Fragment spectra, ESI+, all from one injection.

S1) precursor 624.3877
Vs (above 50% of base peak): m/z 483.3682 [C28H51O6+]
S (15-50%): m/z 189.1124 [C9H17O4+]	125.0961 [C8H13O+]	97.1013 [C7H13+]
M (4-15%): m/z 227.1275 [C12H19O4+]	109.1014 [C8H13+]	95.0858 [C7H11+]	83.0857 [C6H11+]
W (below 4%): m/z 313.2735	171.1019	135.0802	123.1172	85.1013	81.0701
Interpretation: Composition C30H59NO10P+; not identified further. tR 325 s.

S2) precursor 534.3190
Vs (above 50% of base peak): m/z 393.3001 [C24H41O4+]	103.0391 [C4H7O3+]
S (15-50%): m/z 273.2581 [C20H33+]	157.0497 [C7H9O4+]	95.0856 [C7H11+]
M (4-15%): m/z 334.3104 [C22H40NO+]	161.1324 [C12H17+]	121.1015 [C9H13+]	109.1014 [C8H13+]	107.0855 [C8H11+]	93.0701 [C7H9+]	91.0543 [C7H7+]	83.0858 [C6H11+]	81.0701 [C6H9+]
Interpretation: Composition C26H49NO8P+; not identified further. tR 329 s.

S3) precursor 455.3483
Vs (above 50% of base peak): m/z 130.0500 [C5H8NO3+]
S (15-50%): m/z 147.0766 [C5H11N2O3+]	129.0660 [C5H9N2O2+]	84.0446 [C4H6NO+]
M (4-15%): m/z 437.3392 [C25H45N2O4+ (H2O lost)]	420.3133	291.2690 [C20H35O+]	101.0710 [C4H9N2O+]	83.0608 [C4H7N2+]	81.0701 [C6H9+]
W (below 4%): m/z 455.3480 [precursor]	326.3060	308.2952	102.0551
Interpretation: Ion C25H47N2O5+, likely [M+H]+ of C25H46N2O5; structure open. tR 331 s.

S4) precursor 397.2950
Vs (above 50% of base peak): m/z 271.1543 [C14H23O5+]	165.0912 [C10H13O2+]	121.0649 [C8H9O+]	89.0598
S (15-50%): m/z 133.0860	93.0698 [C7H9+]	85.1014 [C6H13+]
M (4-15%): m/z 247.2058 [C17H27O+]	227.1287 [C12H19O4+]	209.1181 [C12H17O3+]	147.0799 [C10H11O+]	119.0855 [C9H11+]	104.9614	90.9763
Interpretation: Composition C23H41O5+; not identified further. tR 335 s.

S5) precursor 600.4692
Vs (above 50% of base peak): m/z 133.0860 [C6H13O3+]	89.0599 [C4H9O2+]
S (15-50%): m/z 177.1123 [C8H17O4+]	85.1014 [C6H13+]
M (4-15%): m/z 583.4384	367.9428	352.7833	257.2486 [C16H33O2+]	117.0912 [C6H13O2+]	115.0864	114.1003	108.0163	87.0443 [C4H7O2+]
Interpretation: Ion C30H66NO10+, likely [M+NH4]+ of C30H62O10; structure open. tR 341 s.
Possible structures for C30H62O10 [M+NH4]+ (probability): CCCCCCCCCCOCC(C)OCC(C)OCCOCCOCCOCCOCCOCCOCCO, p=0.51; Polidocanol, CCCCCCCCCCCCOCCOCCOCCOCCOCCOCCOCCOCCOCCO, p=0.03; none of these, p=0.46

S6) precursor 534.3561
Vs (above 50% of base peak): m/z 393.3369 [C25H45O3+]
M (4-15%): m/z 109.1013 [C8H13+]	97.1014 [C7H13+]	95.0856 [C7H11+]	83.0858 [C6H11+]	81.0701 [C6H9+]
W (below 4%): m/z 262.9234	147.1169	135.1176	133.1013	121.1014	107.0854	97.0654	93.0699
Interpretation: Level 3: LPE 22:2 | C27H52NO7P | [M+H]+. tR 343 s.

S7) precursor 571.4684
Vs (above 50% of base peak): m/z 115.0867 [C5H11N2O+]
S (15-50%): m/z 571.4687 [precursor]	397.3428 [C23H45N2O3+]	379.3322 [C23H43N2O2+]
M (4-15%): m/z 553.4576 [C32H61N2O5+ (H2O lost)]	380.3160 [C23H42NO3+]	361.3217	116.0706 [C5H10NO2+]
W (below 4%): m/z 333.3259	289.2126	265.2534	141.0656	133.0973	97.1014
Interpretation: Ion C32H63N2O6+, likely [M+H]+ of C32H62N2O6; structure open. tR 343 s.

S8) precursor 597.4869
Vs (above 50% of base peak): m/z 115.0867 [C5H11N2O+]
S (15-50%): m/z 597.4852 [precursor]	423.3586 [C25H47N2O3+]	405.3474 [C25H45N2O2+]
M (4-15%): m/z 579.4733 [C34H63N2O5+ (H2O lost)]	539.4634	406.3322 [C25H44NO3+]	387.3388	289.2128 [C14H29N2O4+]	116.0709 [C5H10NO2+]	80.9481
W (below 4%): m/z 380.3426	291.2675	226.1813
Interpretation: Ion C34H65N2O6+, likely [M+H]+ of C34H64N2O6; structure open. Class: Carboxylic acids and derivatives. tR 351 s.

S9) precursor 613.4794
Vs (above 50% of base peak): m/z 115.0867 [C5H11N2O+]
S (15-50%): m/z 613.4787 [precursor]	397.3432 [C23H45N2O3+]	379.3321 [C23H43N2O2+]
M (4-15%): m/z 595.4699 [C34H63N2O6+ (H2O lost)]	380.3146	361.3217 [C23H41N2O+]	116.0709 [C5H10NO2+]
W (below 4%): m/z 333.3268	141.0656	135.1166	95.0855	83.0858	81.0703
Interpretation: Formula C34H64N2O7 ([M+H]+), rings plus double bonds: 4. No structure assigned. tR 361 s.

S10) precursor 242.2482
Vs (above 50% of base peak): m/z 242.2481 [precursor]
M (4-15%): m/z 102.0916 [C5H12NO+]	88.0758 [C4H10NO+]
W (below 4%): m/z 177.9800	159.9697	145.9631	131.9746	130.1224 [C7H16NO+]	116.1068 [C6H14NO+]	109.1008 [C8H13+]	100.0760 [C5H10NO+]	86.8896	85.1012 [C6H13+]	80.9482
Interpretation: Ion C15H32NO+, likely [M+H]+ of C15H31NO; structure open. tR 362 s.
Possible structures for C15H31NO [M+H]+ (probability): Pentadecanamide, CCCCCCCCCCCCCCC(N)=O, p=0.27; none of these, p=0.73

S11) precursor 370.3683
Vs (above 50% of base peak): m/z 370.3685 [precursor]	142.1592 [C9H20N+]
S (15-50%): m/z 100.1122 [C6H14N+]
M (4-15%): m/z 202.1801 [C11H24NO2+]
W (below 4%): m/z 225.7833	106.0861
Interpretation: Ion C23H48NO2+, likely [M+H]+ of C23H47NO2; structure open. tR 365 s.
Possible structures for C23H47NO2 [M+H]+ (probability): CCCCCCCCCCCCOC(=O)CCN(CCCC)CCCC (in silico), p=0.15; none of these, p=0.85

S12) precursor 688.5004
Vs (above 50% of base peak): m/z 688.5005 [precursor]	252.1446 [C10H22NO6+]
S (15-50%): m/z 450.2698 [C21H40NO9+]	432.2601 [C21H38NO8+]	118.0865 [C5H12NO2+]
M (4-15%): m/z 670.4878 [C37H68NO9+ (H2O lost)]	490.3733 [C26H52NO7+]	472.3617	388.2664	100.0755 [C5H10NO+]
W (below 4%): m/z 216.1230 [C10H18NO4+]	178.1074 [C7H16NO4+]	155.1081	135.1168 [C10H15+]
Interpretation: Level 4: C37H69NO10 | [M+H]+. tR 390 s.

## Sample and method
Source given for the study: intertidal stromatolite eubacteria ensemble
Mass spectrometer: Q Exactive
Preparation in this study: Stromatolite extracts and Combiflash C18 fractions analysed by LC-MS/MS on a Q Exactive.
Setting: intertidal pool
Dataset: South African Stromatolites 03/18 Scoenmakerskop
